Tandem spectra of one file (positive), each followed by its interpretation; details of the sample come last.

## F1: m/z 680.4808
327.078 ... 14 (C18H16O4P+)
383.140 ... 36 (C22H24O4P+)
384.151 ... 7
439.203 ... 58 (C26H32O4P+)
440.207 ... 17
495.265 ... 100 (C30H40O4P+)
496.268 ... 39
551.327 ... 53 (C34H48O4P+)
552.332 ... 22
607.390 ... 44 (C38H56O4P+ (loss of C4H11N))
608.393 ... 24 (C37H55NO4P+ (loss of C5H12))
663.453 ... 29 (C42H64O4P+ (loss of NH3))
664.456 ... 20 (C41H63NO4P+ (loss of CH4))
Annotation?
The ion is C42H67NO4P+. Likely class: Organic phosphoric acids and derivatives. RT 576 s.

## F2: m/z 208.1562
83.061 ... 35 (C4H7N2+)
85.077 ... 24 (C4H9N2+)
89.061 ... 26
95.061 ... 25 (C5H7N2+)
97.076 ... 67 (C5H9N2+)
98.072 ... 32 (C4H8N3+)
99.092 ... 22 (C5H11N2+)
103.076 ... 41
109.078 ... 45 (C6H9N2+ (loss of C4H9N3))
110.072 ... 57 (C5H8N3+ (loss of C5H10N2))
111.056 ... 27
111.092 ... 56 (C6H11N2+ (loss of C4H7N3))
112.087 ... 45 (C5H10N3+ (loss of C5H8N2))
117.961 ... 34
122.071 ... 73 (C6H8N3+ (loss of C4H10N2))
123.092 ... 33 (C7H11N2+ (loss of C3H7N3))
124.089 ... 43 (C6H10N3+ (loss of C4H8N2))
125.108 ... 22 (C7H13N2+ (loss of C3H5N3))
126.103 ... 27 (C6H12N3+ (loss of C4H6N2))
136.087 ... 28 (C7H10N3+ (loss of C3H8N2))
137.082 ... 39 (C6H9N4+ (loss of C4H9N))
138.102 ... 40 (C7H12N3+ (loss of C3H6N2))
139.099 ... 28 (C6H11N4+ (loss of C4H7N))
149.084 ... 26 (C7H9N4+ (loss of C3H9N))
150.105 ... 56 (C8H12N3+ (loss of C2H6N2))
151.100 ... 25 (C7H11N4+ (loss of C3H7N))
153.114 ... 22 (C7H13N4+ (loss of C3H5N))
163.100 ... 100 (C8H11N4+ (loss of C2H7N))
164.082 ... 39
164.120 ... 25 (C9H14N3+ (loss of CH4N2))
165.116 ... 36
166.111 ... 52 (C7H12N5+ (loss of C3H6))
167.093 ... 25
167.132 ... 23 (C8H15N4+ (loss of C2H3N))
191.129 ... 41 (C10H15N4+ (loss of NH3))
208.156 ... 76 (C10H18N5+ (precursor))
What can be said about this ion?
Ion formula probably C10H18N5+. RT 588 s.

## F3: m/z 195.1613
83.061 ... 32 (C4H7N2+)
85.077 ... 60 (C4H9N2+)
87.092 ... 17 (C4H11N2+)
89.061 ... 20
95.062 ... 26 (C5H7N2+)
97.076 ... 60 (C5H9N2+ (loss of C5H10N2))
98.073 ... 26 (C4H8N3+ (loss of C6H11N))
108.057 ... 20 (C5H6N3+ (loss of C5H13N))
109.076 ... 50 (C6H9N2+ (loss of C4H10N2))
110.072 ... 92 (C5H8N3+ (loss of C5H11N))
111.092 ... 74 (C6H11N2+ (loss of C4H8N2))
112.087 ... 93 (C5H10N3+ (loss of C5H9N))
113.083 ... 22 (C4H9N4+ (loss of C6H10))
114.104 ... 29 (C5H12N3+ (loss of C5H7N))
114.128 ... 37 (C7H16N+ (loss of C3H3N3))
122.072 ... 25 (C6H8N3+ (loss of C4H11N))
123.068 ... 23 (C5H7N4+ (loss of C5H12))
123.093 ... 20 (C7H11N2+ (loss of C3H8N2))
124.087 ... 42 (C6H10N3+ (loss of C4H9N))
125.084 ... 17 (C5H9N4+ (loss of C5H10))
126.103 ... 24 (C6H12N3+ (loss of C4H7N))
136.087 ... 56 (C7H10N3+ (loss of C3H9N))
137.084 ... 37 (C6H9N4+ (loss of C4H10))
137.107 ... 47 (C8H13N2+ (loss of C2H6N2))
138.102 ... 65 (C7H12N3+ (loss of C3H7N))
149.084 ... 57
150.066 ... 18
150.104 ... 30 (C8H12N3+ (loss of C2H7N))
151.100 ... 100 (C7H11N4+ (loss of C3H8))
152.120 ... 33 (C8H14N3+ (loss of C2H5N))
153.115 ... 43 (C7H13N4+ (loss of C3H6))
177.116 ... 20
178.136 ... 28 (C10H16N3+ (loss of NH3))
179.093 ... 33
179.132 ... 60 (C9H15N4+ (loss of CH4))
195.163 ... 48 (C10H19N4+ (precursor))
Identity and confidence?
Ion formula probably C10H19N4+. RT 637 s.

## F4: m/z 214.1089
81.046 ... 9 (C4H5N2+)
91.031 ... 8 (C5H3N2+)
93.046 ... 8 (C5H5N2+)
95.061 ... 10 (C5H7N2+)
97.077 ... 12 (C5H9N2+)
99.081 ... 20
107.061 ... 10 (C6H7N2+)
108.057 ... 7 (C5H6N3+)
110.073 ... 8 (C5H8N3+)
111.045 ... 7
116.145 ... 13
120.056 ... 13 (C6H6N3+ (loss of C5H6N2))
122.072 ... 19 (C6H8N3+ (loss of C5H4N2))
130.123 ... 9
132.056 ... 31 (C7H6N3+ (loss of C4H6N2))
133.053 ... 8 (C6H5N4+ (loss of C5H7N))
133.065 ... 18
134.071 ... 30 (C7H8N3+ (loss of C4H4N2))
135.068 ... 11 (C6H7N4+ (loss of C5H5N))
136.075 ... 8
146.073 ... 17 (C8H8N3+ (loss of C3H4N2))
147.068 ... 18 (C7H7N4+ (loss of C4H5N))
148.089 ... 11 (C8H10N3+ (loss of C3H2N2))
149.084 ... 11 (C7H9N4+ (loss of C4H3N))
155.072 ... 7
161.084 ... 13 (C8H9N4+ (loss of C3H3N))
173.082 ... 100 (C9H9N4+ (loss of C2H3N))
174.079 ... 30 (C8H8N5+ (loss of C3H4))
174.092 ... 58
175.087 ... 10
175.098 ... 24
176.108 ... 11
187.098 ... 15 (C10H11N4+ (loss of HCN))
188.096 ... 25 (C9H10N5+ (loss of C2H2))
189.113 ... 8
214.109 ... 53 (C11H12N5+ (precursor))
What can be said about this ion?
The ion is C11H12N5+. RT 587 s.

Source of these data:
Source: Homo sapiens
MS platform: Q Exactive
Preparation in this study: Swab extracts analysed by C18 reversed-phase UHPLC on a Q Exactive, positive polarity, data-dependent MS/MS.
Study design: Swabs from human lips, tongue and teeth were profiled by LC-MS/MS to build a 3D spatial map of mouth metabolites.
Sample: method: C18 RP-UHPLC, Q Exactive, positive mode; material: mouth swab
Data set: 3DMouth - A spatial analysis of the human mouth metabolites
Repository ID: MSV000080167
